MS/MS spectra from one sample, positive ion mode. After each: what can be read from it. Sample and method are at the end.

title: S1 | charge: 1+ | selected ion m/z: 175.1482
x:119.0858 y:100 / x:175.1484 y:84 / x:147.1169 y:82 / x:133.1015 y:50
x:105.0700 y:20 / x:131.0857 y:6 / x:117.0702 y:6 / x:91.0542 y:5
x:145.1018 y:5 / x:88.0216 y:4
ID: Composition C13H19+; not identified further. Estimated probability 1.00. Retention time: 18.0 min.
Fragment ions: 91.0542: C7H7+ (C6H12 lost) | 105.0700: C8H9+ (C5H10 lost) | 117.0702: C9H9+ (C4H10 lost) | 119.0858: C9H11+ (C4H8 lost) | 131.0857: C10H11+ (C3H8 lost) | 133.1015: C10H13+ (C3H6 lost) | 145.1018: C11H13+ (C2H6 lost) | 147.1169: C11H15+ (C2H4 lost) | 175.1484: precursor

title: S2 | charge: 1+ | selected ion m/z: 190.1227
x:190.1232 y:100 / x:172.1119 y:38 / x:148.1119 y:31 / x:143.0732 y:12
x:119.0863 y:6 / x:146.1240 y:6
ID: Composition C12H16NO+; not identified further. Estimated probability 0.99. Retention time: 18.0 min.
Fragment ions: 119.0863: C9H11+ (C3H5NO lost) | 143.0732: C10H9N+• | 148.1119: C10H14N+ (C2H2O lost) | 172.1119: C12H14N+ (H2O lost) | 190.1232: precursor
Structure candidates for C12H15NO [M+H]+, most likely first: N-(4-propylphenyl)prop-2-enamide, C=CC(=O)Nc1ccc(CCC)cc1 (0.17) | 2-(7-ethyl-1H-indol-3-yl)ethanol, CCc1cccc2c(CCO)c[nH]c12 (0.08) | something else (0.75)

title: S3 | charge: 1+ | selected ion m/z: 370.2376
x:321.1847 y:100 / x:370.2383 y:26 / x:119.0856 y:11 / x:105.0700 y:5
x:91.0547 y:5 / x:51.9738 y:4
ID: Composition C23H32NO3+; not identified further. Estimated probability 0.99. Retention time: 18.1 min.
Fragment ions: 91.0547: C7H7+ | 105.0700: C8H9+ | 119.0856: C9H11+ | 321.1847: C22H25O2+ (CH7NO lost) | 370.2383: precursor

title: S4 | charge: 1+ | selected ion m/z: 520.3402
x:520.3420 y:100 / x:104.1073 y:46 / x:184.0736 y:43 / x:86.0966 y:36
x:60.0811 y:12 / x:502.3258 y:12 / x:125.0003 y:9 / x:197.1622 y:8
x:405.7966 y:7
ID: LPC 18:2, C26H50NO7P, [M+H]+; lysophosphatidylcholine by its class-specific fragments. Retention time: 18.0 min.
Fragment ions: 60.0811: C3H10N+ | 86.0966: C5H12N+ | 104.1073: C5H14NO+ | 125.0003: C2H6O4P+ | 184.0736: C5H15NO4P+ | 520.3420: precursor

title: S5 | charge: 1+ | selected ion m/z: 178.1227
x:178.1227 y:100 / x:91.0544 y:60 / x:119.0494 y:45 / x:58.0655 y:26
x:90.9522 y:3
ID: C11H16NO+; most likely C11H15NO as [M+H]+. No structure assigned. Estimated probability 0.95. Retention time: 18.0 min.
Fragment ions: 58.0655: C3H8N+ (C8H8O lost) | 91.0544: C7H7+ (C4H9NO lost) | 119.0494: C8H7O+ (C3H9N lost) | 178.1227: precursor

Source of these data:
Species: Camellia sinensis
MS platform: Thermo Q-Exactive Focus
Material: dark tea leaves
Treatment: Pu-erh tea
Factory: Yunnan Menghai Tea Factory
Time: 1 years storage
Title: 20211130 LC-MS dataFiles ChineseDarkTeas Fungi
